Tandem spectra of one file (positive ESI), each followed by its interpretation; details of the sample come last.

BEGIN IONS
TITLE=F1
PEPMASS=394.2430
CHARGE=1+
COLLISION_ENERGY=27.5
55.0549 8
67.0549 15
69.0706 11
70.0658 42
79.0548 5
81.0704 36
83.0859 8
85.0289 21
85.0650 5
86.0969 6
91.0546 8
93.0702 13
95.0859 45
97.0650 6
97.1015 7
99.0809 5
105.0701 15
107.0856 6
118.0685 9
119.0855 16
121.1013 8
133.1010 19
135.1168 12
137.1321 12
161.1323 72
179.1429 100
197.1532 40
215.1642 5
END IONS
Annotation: Ion formula C18H36NO8+; adduct and structure open. (p = 0.99).

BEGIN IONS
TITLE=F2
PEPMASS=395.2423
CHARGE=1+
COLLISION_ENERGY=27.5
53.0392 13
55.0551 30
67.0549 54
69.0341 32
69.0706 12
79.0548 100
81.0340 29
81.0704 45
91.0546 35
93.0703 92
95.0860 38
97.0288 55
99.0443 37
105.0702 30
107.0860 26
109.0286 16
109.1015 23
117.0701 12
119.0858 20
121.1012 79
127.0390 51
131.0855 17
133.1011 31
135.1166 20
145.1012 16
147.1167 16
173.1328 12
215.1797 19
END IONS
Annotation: Ion formula C22H35O6+; adduct and structure open. (p = 0.99).

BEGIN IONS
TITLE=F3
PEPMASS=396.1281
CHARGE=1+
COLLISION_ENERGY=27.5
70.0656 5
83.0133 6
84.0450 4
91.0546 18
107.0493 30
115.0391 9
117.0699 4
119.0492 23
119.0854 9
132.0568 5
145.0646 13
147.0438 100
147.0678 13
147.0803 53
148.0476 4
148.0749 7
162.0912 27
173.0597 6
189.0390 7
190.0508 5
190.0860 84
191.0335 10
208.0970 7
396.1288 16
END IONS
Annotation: Fragments: 190.0860 C11H12NO2+, 147.0803 C10H11O+, 147.0438 C9H7O2+, 107.0493 C7H7O+. Ion formula probably C18H22NO9+. (p = 0.70).

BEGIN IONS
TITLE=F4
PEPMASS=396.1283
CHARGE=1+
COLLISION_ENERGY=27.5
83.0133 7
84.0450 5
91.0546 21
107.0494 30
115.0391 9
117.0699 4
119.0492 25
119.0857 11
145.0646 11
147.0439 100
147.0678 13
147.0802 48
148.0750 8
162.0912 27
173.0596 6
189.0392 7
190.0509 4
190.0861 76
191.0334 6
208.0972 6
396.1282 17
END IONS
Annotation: Ion formula probably C18H22NO9+. (p = 0.70).

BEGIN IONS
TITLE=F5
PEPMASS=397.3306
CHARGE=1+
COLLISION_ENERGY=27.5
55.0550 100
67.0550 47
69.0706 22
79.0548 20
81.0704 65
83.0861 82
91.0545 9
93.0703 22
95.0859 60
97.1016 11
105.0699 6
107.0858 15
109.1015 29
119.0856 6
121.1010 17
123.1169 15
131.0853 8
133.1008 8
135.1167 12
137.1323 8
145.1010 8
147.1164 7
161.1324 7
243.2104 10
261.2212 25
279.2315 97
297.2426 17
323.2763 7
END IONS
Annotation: Ion formula C24H45O4+; adduct and structure open. (p = 0.99).

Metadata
Source given for the study: Polygonatum cyrtonema
Acquired on: Q Exactive
Data set: Reference metabolome of Polygonatum cyrtonema, several tissues, redundant spectra removed
